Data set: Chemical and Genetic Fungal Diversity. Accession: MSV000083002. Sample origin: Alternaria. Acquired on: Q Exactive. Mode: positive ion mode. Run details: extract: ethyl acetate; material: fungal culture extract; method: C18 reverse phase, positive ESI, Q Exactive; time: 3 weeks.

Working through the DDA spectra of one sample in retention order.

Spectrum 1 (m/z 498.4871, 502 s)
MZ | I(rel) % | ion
56.0497 | 3 | 
57.0701 | 5 | C4H9+
60.0446 | 100 | C2H6NO+
67.0543 | 4 | 
69.0699 | 6 | C5H9+
71.0855 | 5 | C5H11+
74.0599 | 4 | C3H8NO+
81.0697 | 6 | C6H9+
83.0854 | 5 | C6H11+
95.0854 | 6 | C7H11+
109.1011 | 3 | 
236.1278 | 8 | 
242.2474 | 37 | C15H32NO+
252.2683 | 4 | C17H34N+
254.1384 | 11 | 
264.2682 | 4 | C18H34N+
270.2788 | 6 | C17H36NO+
282.2787 | 41 | C18H36NO+
283.2827 | 4 | 
300.2891 | 58 | C18H38NO2+
301.2921 | 6 | 
498.4876 | 45 | C31H64NO3+ (precursor)
Annotation: C31H64NO3+ fits the precursor and fragments; [M+H]+ of C31H63NO3. Structure not assigned.

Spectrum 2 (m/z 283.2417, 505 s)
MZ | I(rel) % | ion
57.0701 | 6 | C4H9+
69.0699 | 9 | C5H9+
81.0698 | 12 | C6H9+
83.0854 | 11 | C6H11+
95.0854 | 12 | C7H11+
97.1011 | 8 | C7H13+
107.0854 | 9 | C8H11+
109.1011 | 11 | C8H13+
121.1010 | 10 | 
133.1011 | 9 | C10H13+
135.1167 | 14 | C10H15+
145.1010 | 7 | C11H13+
147.1166 | 17 | C11H15+
149.1322 | 11 | C11H17+
159.1167 | 10 | C12H15+
161.1323 | 11 | C12H17+
173.1323 | 12 | C13H17+
187.1479 | 8 | C14H19+ (loss of C7H12)
199.1479 | 7 | C15H19+ (loss of C6H12)
201.1636 | 17 | C15H21+ (loss of C6H10)
227.1791 | 7 | C17H23+ (loss of C4H8)
283.2406 | 100 | C21H31+ (precursor)
Annotation: Ion formula C21H31+; adduct and structure open. Estimated probability 0.95.
Chance of each structure for C21H34O2 [M+H-2H2O]+: C=CC1CCC2C3C(O)CC4CC(O)CCC4(C)C3CCC12C, p=0.10; C=CC1CCC2C3CCC4CC(O)CCC4(C)C3CC(O)C12C, p=0.09; other, p=0.81

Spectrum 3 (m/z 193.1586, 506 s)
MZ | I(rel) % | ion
67.0543 | 11 | C5H7+
71.0491 | 6 | C4H7O+
79.0542 | 5 | C6H7+
81.0698 | 22 | C6H9+
91.0541 | 7 | C7H7+
93.0698 | 16 | C7H9+
95.0854 | 35 | C7H11+ (loss of C6H10O)
97.0647 | 8 | C6H9O+ (loss of C7H12)
105.0698 | 10 | C8H9+ (loss of C5H12O)
107.0854 | 14 | C8H11+ (loss of C5H10O)
109.1011 | 18 | C8H13+ (loss of C5H8O)
111.0803 | 6 | C7H11O+ (loss of C6H10)
119.0854 | 21 | C9H11+ (loss of C4H10O)
121.1010 | 9 | 
133.1010 | 25 | C10H13+ (loss of C3H8O)
135.1167 | 10 | C10H15+ (loss of C3H6O)
147.1166 | 13 | C11H15+ (loss of C2H6O)
149.1323 | 16 | C11H17+ (loss of C2H4O)
174.1357 | 5 | 
175.1480 | 75 | C13H19+ (loss of H2O)
176.1513 | 6 | 
193.1586 | 100 | C13H21O+ (precursor)
Annotation: Level 3: related to the [M+H-2H2O]+ ion of 12-Hydroxy lauric acid, O=C(O)CCCCCCCCCCCO, with +C (+12.0000 Da). 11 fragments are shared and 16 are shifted. Ion formula C13H21O+. The formula is firmer than the structure.
